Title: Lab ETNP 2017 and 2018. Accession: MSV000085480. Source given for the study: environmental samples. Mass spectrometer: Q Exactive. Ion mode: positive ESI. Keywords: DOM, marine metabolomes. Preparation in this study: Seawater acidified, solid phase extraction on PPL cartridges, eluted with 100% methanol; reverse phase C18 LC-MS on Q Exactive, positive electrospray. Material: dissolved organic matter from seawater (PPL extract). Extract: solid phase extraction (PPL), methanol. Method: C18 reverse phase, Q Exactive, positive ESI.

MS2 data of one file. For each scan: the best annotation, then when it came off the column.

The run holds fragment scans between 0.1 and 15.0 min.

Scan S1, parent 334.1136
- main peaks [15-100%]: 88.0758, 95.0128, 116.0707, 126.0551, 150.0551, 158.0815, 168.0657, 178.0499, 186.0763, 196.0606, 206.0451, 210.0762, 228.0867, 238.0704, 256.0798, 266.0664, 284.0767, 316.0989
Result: Ion formula probably C13H20NO9+. RT 3.60 min.
Annotated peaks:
  88.0758 C4H10NO+
  95.0128 C5H3O2+
  116.0707 C5H10NO2+
  126.0551 C6H8NO2+
  150.0551 C8H8NO2+
  158.0815 C7H12NO3+
  168.0657 C8H10NO3+
  178.0499 C9H8NO3+
  186.0763 C8H12NO4+
  196.0606 C9H10NO4+
  206.0451 C10H8NO4+
  210.0762 C10H12NO4+
  228.0867 C10H14NO5+
  266.0664 C12H12NO6+
  284.0767 C12H14NO7+

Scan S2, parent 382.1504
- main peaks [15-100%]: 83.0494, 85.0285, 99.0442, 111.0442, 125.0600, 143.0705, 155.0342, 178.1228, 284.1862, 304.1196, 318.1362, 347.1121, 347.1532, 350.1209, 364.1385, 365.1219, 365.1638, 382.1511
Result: The ion is C18H24NO8+. RT 3.96 min.
Annotated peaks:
  83.0494 C5H7O+
  85.0285 C4H5O2+
  99.0442 C5H7O2+
  111.0442 C6H7O2+
  125.0600 C7H9O2+
  143.0705 C7H11O3+
  155.0342 C7H7O4+
  178.1228 C11H16NO+
  347.1121 C18H19O7+
  364.1385 C18H22NO7+
  382.1511 precursor

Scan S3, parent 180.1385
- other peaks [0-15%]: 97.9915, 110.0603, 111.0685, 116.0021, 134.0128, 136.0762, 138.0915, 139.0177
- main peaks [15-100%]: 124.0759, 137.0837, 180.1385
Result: The ion is C11H18NO+. RT 8.73 min.
Annotated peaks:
  110.0603 C6H8NO+
  124.0759 C7H10NO+
  136.0762 C8H10NO+
  137.0837 C8H11NO+•
  138.0915 C8H12NO+
  180.1385 precursor

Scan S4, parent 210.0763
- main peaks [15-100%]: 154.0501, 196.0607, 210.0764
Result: The ion is C10H12NO4+. RT 5.75 min.
Annotated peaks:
  154.0501 C7H8NO3+
  196.0607 C9H10NO4+
  210.0764 precursor

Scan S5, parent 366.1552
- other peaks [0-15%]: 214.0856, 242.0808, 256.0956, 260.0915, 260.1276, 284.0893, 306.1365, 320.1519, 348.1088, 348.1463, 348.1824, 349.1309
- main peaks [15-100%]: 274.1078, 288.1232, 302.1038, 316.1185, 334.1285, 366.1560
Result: C18H24NO7+; most likely C18H23NO7 as [M+H]+. No structure assigned. RT 4.30 min.
Annotated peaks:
  214.0856 C13H12NO2+
  260.0915 C14H14NO4+
  260.1276 C15H18NO3+
  274.1078 C15H16NO4+
  288.1232 C16H18NO4+
  302.1038 C16H16NO5+
  316.1185 C17H18NO5+
  334.1285 C17H20NO6+
  366.1560 precursor

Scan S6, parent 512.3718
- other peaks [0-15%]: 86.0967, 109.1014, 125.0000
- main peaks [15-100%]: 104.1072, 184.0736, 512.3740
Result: The ion is C25H55NO7P+. Likely class: Glycerophospholipids. RT 10.21 min.
Annotated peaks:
  86.0967 C5H12N+
  104.1072 C5H14NO+
  109.1014 C8H13+
  125.0000 C2H6O4P+
  184.0736 C5H15NO4P+
  512.3740 precursor

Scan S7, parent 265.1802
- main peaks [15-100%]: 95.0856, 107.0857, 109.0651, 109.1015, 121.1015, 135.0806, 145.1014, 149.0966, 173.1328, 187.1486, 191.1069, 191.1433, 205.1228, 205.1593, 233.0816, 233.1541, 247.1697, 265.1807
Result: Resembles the [M+H]+ spectrum of 3a-hydroxy-3,5a,9-trimethyl-2H,3H,3aH,4H,5H,5aH,6H,7H,8H,9bH-naphtho[1,2-b]furan-2-one (CC1=C2C3OC(=O)C(C)C3(O)CCC2(C)CCC1, m/z 251.1642); the precursor differs by +CH2. 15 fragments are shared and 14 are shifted. So [M+H]+ of C16H24O3. The link is tentative. RT 9.94 min.
Annotated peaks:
  95.0856 C7H11+
  107.0857 C8H11+
  109.0651 C7H9O+
  109.1015 C8H13+
  121.1015 C9H13+
  135.0806 C9H11O+
  145.1014 C11H13+
  149.0966 C10H13O+
  173.1328 C13H17+
  187.1486 C14H19+
  191.1433 C13H19O+
  205.1593 C14H21O+
  233.1541 C15H21O2+
  247.1697 C16H23O2+
  265.1807 precursor

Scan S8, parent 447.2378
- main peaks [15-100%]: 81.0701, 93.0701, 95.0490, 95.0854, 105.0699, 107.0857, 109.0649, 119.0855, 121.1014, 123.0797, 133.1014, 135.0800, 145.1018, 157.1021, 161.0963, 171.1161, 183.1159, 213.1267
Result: C25H35O7+; most likely C25H34O7 as [M+H]+. No structure assigned. RT 9.50 min.
Annotated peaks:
  81.0701 C6H9+
  93.0701 C7H9+
  95.0490 C6H7O+
  95.0854 C7H11+
  105.0699 C8H9+
  107.0857 C8H11+
  109.0649 C7H9O+
  119.0855 C9H11+
  121.1014 C9H13+
  123.0797 C8H11O+
  133.1014 C10H13+
  135.0800 C9H11O+
  145.1018 C11H13+
  157.1021 C12H13+
  161.0963 C11H13O+

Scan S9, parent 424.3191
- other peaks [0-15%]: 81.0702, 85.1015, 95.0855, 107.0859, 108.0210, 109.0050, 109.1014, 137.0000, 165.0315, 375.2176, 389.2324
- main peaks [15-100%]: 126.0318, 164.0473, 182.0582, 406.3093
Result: C21H47NO5P+; most likely C21H46NO5P as [M+H]+. No structure assigned. RT 10.33 min.
Ranked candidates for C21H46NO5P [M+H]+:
  CCCCCCCCCCCCCCCCOCC(O)COP(=O)(O)CCN (in silico) (17%)
  other (83%)
Annotated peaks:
  85.1015 C6H13+
  95.0855 C7H11+
  109.0050 C2H6O3P+
  126.0318 C2H9NO3P+
  164.0473 C5H11NO3P+
  165.0315 C5H10O4P+
  182.0582 C5H13NO4P+
  406.3093 C21H45NO4P+

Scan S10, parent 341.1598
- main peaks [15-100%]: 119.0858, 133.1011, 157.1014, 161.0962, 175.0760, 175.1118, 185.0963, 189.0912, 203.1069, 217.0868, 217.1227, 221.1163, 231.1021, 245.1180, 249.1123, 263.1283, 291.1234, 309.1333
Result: C17H25O7+; most likely C17H24O7 as [M+H]+. No structure assigned. RT 6.86 min.
Annotated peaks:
  119.0858 C9H11+
  133.1011 C10H13+
  157.1014 C12H13+
  161.0962 C11H13O+
  175.0760 C11H11O2+
  175.1118 C12H15O+
  185.0963 C13H13O+
  189.0912 C12H13O2+
  203.1069 C13H15O2+
  217.1227 C14H17O2+
  231.1021 C14H15O3+
  245.1180 C15H17O3+
  249.1123 C14H17O4+
  263.1283 C15H19O4+
  291.1234 C16H19O5+
  309.1333 C16H21O6+

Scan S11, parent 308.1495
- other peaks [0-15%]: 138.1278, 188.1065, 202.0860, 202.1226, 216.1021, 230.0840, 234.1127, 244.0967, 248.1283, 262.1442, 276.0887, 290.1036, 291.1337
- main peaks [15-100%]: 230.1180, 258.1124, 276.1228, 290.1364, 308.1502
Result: C16H22NO5+; most likely C16H21NO5 as [M+H]+. No structure assigned. RT 4.31 min.
Annotated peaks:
  138.1278 C9H16N+
  188.1065 C12H14NO+
  202.0860 C12H12NO2+
  202.1226 C13H16NO+
  216.1021 C13H14NO2+
  230.1180 C14H16NO2+
  234.1127 C13H16NO3+
  244.0967 C14H14NO3+
  248.1283 C14H18NO3+
  258.1124 C15H16NO3+
  262.1442 C15H20NO3+
  276.1228 C15H18NO4+
  308.1502 precursor

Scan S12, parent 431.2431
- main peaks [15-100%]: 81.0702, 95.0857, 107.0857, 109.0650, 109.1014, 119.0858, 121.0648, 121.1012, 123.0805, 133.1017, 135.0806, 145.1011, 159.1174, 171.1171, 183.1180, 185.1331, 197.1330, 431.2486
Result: C25H35O6+; most likely C25H34O6 as [M+H]+. No structure assigned. RT 9.97 min.
Ranked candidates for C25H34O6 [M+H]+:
  COC1(C)OC2C(C)=CCC3C(C(C)C)=CC(=O)OC3(C)CCC(C)=C3OC(=O)C1C32 (24%)
  other (76%)
Annotated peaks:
  81.0702 C6H9+
  95.0857 C7H11+
  107.0857 C8H11+
  109.0650 C7H9O+
  109.1014 C8H13+
  119.0858 C9H11+
  121.0648 C8H9O+
  121.1012 C9H13+
  123.0805 C8H11O+
  133.1017 C10H13+
  135.0806 C9H11O+
  145.1011 C11H13+
  159.1174 C12H15+
  171.1171 C13H15+
  183.1180 C14H15+
  185.1331 C14H17+
  197.1330 C15H17+
  431.2486 precursor

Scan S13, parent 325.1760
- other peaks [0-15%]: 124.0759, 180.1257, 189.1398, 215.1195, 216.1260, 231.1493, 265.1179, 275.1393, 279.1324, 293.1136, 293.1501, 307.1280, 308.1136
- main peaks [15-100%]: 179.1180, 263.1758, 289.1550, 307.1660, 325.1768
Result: The ion is C16H25N2O5+. RT 3.57 min.
Annotated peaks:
  124.0759 C7H10NO+
  179.1180 C10H15N2O+
  189.1398 C12H17N2+
  231.1493 C14H19N2O+
  263.1758 C15H23N2O2+
  275.1393 C15H19N2O3+
  289.1550 C16H21N2O3+
  293.1501 C15H21N2O4+
  307.1660 C16H23N2O4+
  325.1768 precursor

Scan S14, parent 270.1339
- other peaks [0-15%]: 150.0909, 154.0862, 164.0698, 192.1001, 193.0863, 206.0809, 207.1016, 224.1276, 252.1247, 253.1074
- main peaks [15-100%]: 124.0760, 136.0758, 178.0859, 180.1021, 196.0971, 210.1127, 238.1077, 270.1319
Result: The ion is C13H20NO5+. RT 5.33 min.
Annotated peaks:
  124.0760 C7H10NO+
  136.0758 C8H10NO+
  150.0909 C9H12NO+
  154.0862 C8H12NO2+
  178.0859 C10H12NO2+
  180.1021 C10H14NO2+
  193.0863 C11H13O3+
  196.0971 C10H14NO3+
  206.0809 C11H12NO3+
  207.1016 C12H15O3+
  210.1127 C11H16NO3+
  224.1276 C12H18NO3+
  238.1077 C12H16NO4+
  253.1074 C13H17O5+
  270.1319 precursor

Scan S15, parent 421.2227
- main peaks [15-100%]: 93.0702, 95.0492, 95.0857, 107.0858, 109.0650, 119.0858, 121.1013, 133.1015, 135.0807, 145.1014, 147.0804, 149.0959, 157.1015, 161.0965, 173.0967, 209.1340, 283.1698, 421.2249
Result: The ion is C23H33O7+. RT 9.34 min.
Annotated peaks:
  93.0702 C7H9+
  95.0492 C6H7O+
  95.0857 C7H11+
  107.0858 C8H11+
  109.0650 C7H9O+
  119.0858 C9H11+
  121.1013 C9H13+
  133.1015 C10H13+
  135.0807 C9H11O+
  145.1014 C11H13+
  147.0804 C10H11O+
  149.0959 C10H13O+
  157.1015 C12H13+
  161.0965 C11H13O+
  173.0967 C12H13O+
  283.1698 C19H23O2+
  421.2249 precursor

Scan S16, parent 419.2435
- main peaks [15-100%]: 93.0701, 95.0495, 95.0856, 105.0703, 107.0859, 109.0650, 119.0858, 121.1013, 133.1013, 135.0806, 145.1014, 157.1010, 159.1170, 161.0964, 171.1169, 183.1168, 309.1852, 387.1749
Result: The ion is C24H35O6+. RT 9.80 min.
Annotated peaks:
  93.0701 C7H9+
  95.0495 C6H7O+
  95.0856 C7H11+
  105.0703 C8H9+
  107.0859 C8H11+
  109.0650 C7H9O+
  119.0858 C9H11+
  121.1013 C9H13+
  133.1013 C10H13+
  135.0806 C9H11O+
  145.1014 C11H13+
  157.1010 C12H13+
  159.1170 C12H15+
  161.0964 C11H13O+
  171.1169 C13H15+
  183.1168 C14H15+
  309.1852 C21H25O2+

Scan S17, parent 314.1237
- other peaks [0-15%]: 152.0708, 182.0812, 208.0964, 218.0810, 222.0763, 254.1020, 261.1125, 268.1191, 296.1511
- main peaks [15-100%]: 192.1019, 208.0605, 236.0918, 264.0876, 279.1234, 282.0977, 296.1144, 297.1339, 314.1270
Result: C14H20NO7+; most likely C14H19NO7 as [M+H]+. No structure assigned. RT 4.28 min.
Annotated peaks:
  152.0708 C8H10NO2+
  182.0812 C9H12NO3+
  192.1019 C11H14NO2+
  208.0605 C10H10NO4+
  208.0964 C11H14NO3+
  218.0810 C12H12NO3+
  222.0763 C11H12NO4+
  236.0918 C12H14NO4+
  254.1020 C12H16NO5+
  264.0876 C13H14NO5+
  268.1191 C13H18NO5+
  282.0977 C13H16NO6+
  296.1144 C14H18NO6+
  314.1270 precursor

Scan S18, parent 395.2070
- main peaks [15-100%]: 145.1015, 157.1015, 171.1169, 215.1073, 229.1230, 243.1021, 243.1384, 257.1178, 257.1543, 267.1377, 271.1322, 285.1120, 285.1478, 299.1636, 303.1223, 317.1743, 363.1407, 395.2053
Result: The ion is C21H31O7+. RT 8.08 min.
Annotated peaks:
  145.1015 C11H13+
  157.1015 C12H13+
  171.1169 C13H15+
  215.1073 C14H15O2+
  229.1230 C15H17O2+
  243.1384 C16H19O2+
  257.1543 C17H21O2+
  267.1377 C18H19O2+
  299.1636 C19H23O3+
  317.1743 C19H25O4+
  395.2053 precursor

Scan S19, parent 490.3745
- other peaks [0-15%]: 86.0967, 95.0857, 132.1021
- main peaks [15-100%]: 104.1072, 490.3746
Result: The ion is C26H52NO7+. RT 10.37 min.
Annotated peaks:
  104.1072 C5H14NO+
  132.1021 C6H14NO2+
  490.3746 precursor

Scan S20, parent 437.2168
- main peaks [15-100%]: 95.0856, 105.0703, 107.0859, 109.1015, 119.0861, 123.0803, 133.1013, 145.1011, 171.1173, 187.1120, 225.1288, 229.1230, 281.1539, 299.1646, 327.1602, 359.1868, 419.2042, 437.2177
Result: Ion formula probably C23H33O8+. RT 8.86 min.
Annotated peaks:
  95.0856 C7H11+
  105.0703 C8H9+
  107.0859 C8H11+
  109.1015 C8H13+
  119.0861 C9H11+
  123.0803 C8H11O+
  133.1013 C10H13+
  145.1011 C11H13+
  171.1173 C13H15+
  187.1120 C13H15O+
  229.1230 C15H17O2+
  299.1646 C19H23O3+
  327.1602 C20H23O4+
  359.1868 C21H27O5+
  437.2177 precursor

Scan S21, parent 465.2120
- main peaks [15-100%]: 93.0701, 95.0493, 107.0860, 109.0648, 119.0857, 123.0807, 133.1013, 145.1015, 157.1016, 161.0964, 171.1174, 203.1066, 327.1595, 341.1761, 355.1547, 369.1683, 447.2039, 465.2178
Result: C24H33O9+; most likely C24H32O9 as [M+H]+. No structure assigned. RT 7.57 min.
Annotated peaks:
  93.0701 C7H9+
  95.0493 C6H7O+
  107.0860 C8H11+
  109.0648 C7H9O+
  119.0857 C9H11+
  123.0807 C8H11O+
  133.1013 C10H13+
  145.1015 C11H13+
  157.1016 C12H13+
  161.0964 C11H13O+
  171.1174 C13H15+
  203.1066 C13H15O2+
  327.1595 C20H23O4+
  341.1761 C21H25O4+
  355.1547 C21H23O5+
  465.2178 precursor
